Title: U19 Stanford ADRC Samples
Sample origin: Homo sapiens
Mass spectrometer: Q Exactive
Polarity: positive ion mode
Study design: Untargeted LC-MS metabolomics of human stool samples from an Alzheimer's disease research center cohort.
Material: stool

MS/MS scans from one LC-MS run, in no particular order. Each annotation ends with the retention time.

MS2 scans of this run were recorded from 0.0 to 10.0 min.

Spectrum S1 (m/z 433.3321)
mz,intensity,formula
90.977,33,
119.086,47,C9H11+
120.089,17,
135.081,18,C9H11O+
220.935,15,
255.211,88,C19H27+
256.214,18,
273.221,100,C19H29O+
274.225,22,
415.321,21,C27H43O3+ loss of H2O
Spectrum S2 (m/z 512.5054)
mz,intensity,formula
57.070,6,C4H9+
70.065,5,C4H8N+
88.076,15,C4H10NO+
89.060,5,
102.091,13,C5H12NO+
256.264,100,C16H34NO+
257.267,18,
283.263,85,C18H35O2+
284.267,15,
512.505,45,C32H66NO3+ (precursor)
Spectrum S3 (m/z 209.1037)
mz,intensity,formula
87.044,9,C4H7O2+
90.977,23,
111.055,6,C5H7N2O+ loss of C4H6N2O
122.072,7,C6H8N3+ loss of C3H5NO2
138.103,11,C7H12N3+ loss of C2HNO2
150.067,24,C7H8N3O+ loss of C2H5NO
163.098,26,C8H11N4+ loss of CH2O2
164.082,9,C8H10N3O+ loss of CH3NO
168.077,100,C7H10N3O2+ loss of C2H3N
209.103,6,C9H13N4O2+ (precursor)
Spectrum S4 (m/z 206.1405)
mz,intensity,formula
110.071,46,C5H8N3+ loss of C5H8N2
122.072,67,C6H8N3+ loss of C4H8N2
124.087,55,C6H10N3+ loss of C4H6N2
137.083,70,C6H9N4+ loss of C4H7N
148.087,48,C8H10N3+ loss of C2H6N2
164.093,82,C7H10N5+ loss of C3H6
165.077,54,
165.114,56,C8H13N4+ loss of C2H3N
189.114,46,C10H13N4+ loss of NH3
206.140,100,C10H16N5+ (precursor)
Spectrum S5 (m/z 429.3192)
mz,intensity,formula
91.891,3,
107.086,2,C8H11+
115.037,41,C3H8NaO3+
123.118,2,C9H15+
149.096,18,C10H13O+
150.100,3,
151.076,7,C9H11O2+
191.108,3,
371.163,5,
429.319,100,C22H46NaO6+ (precursor)
Spectrum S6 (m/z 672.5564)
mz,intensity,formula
81.070,9,C6H9+
95.086,9,C7H11+
135.117,14,C10H15+
149.133,12,C11H17+
161.133,8,C12H17+
215.180,12,C16H23+
339.269,12,C24H35O+
355.263,9,C24H35O2+
357.279,100,C24H37O2+
358.283,30,

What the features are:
S1 (433.3321): Likely formula C27H44O4 ([M+H]+, ion C27H45O4+). Estimated probability 0.95. Retention time: 353 s.
Structure candidates for C27H44O4 [M+H]+, most likely first: CC1COC2(OC3CC4C5CCC6CC(O)CCC6(C)C5CCC4(C)C3C2C)C(O)C1: 5%; Barbourgenin, CC1C2C(CC3C4CCC5CC(O)CCC5(C)C4CCC32C)OC12CCC(CO)CO2: 5%; CC1COC(C2(O)OC3CC4C5CCC6CC(O)CCC6(C)C5CCC4(C)C3C2C)C1: 5%; CC1C2C(CC3C4CCC5CC(O)CCC5(C)C4CCC32C)OC12CCC(C)(O)CO2: 3%; not listed: 82%
S2 (512.5054): The ion is C32H66NO3+. Estimated probability 0.99. Retention time: 404 s.
S3 (209.1037): The ion is C9H13N4O2+. Estimated probability 0.94. Retention time: 436 s.
S4 (206.1405): Ion formula probably C10H16N5+. Retention time: 491 s.
S5 (429.3192): Likely formula C22H46O6 ([M+Na]+, ion C22H46NaO6+). Estimated probability 0.91. Retention time: 347 s.
S6 (672.5564): Likely formula C42H70O5 ([M+NH4]+, ion C42H74NO5+). Class: Steroids and steroid derivatives. Estimated probability 0.95. Retention time: 447 s.
Structure candidates for C42H70O5 [M+NH4]+, most likely first: CCCCCC=CCC=CCCCCCCCC(=O)OC1CCC2(C)C(CCC3C2CC(O)C2(C)C(C(C)CCC(=O)O)CCC32)C1: 14%; CCCCCC=CCC=CCCCCCCCC(=O)OC1CCC2(C)C(C1)CC(O)C1C2CCC2(C)C(C(C)CCC(=O)O)CCC12 (in silico): 11%; not listed: 75%
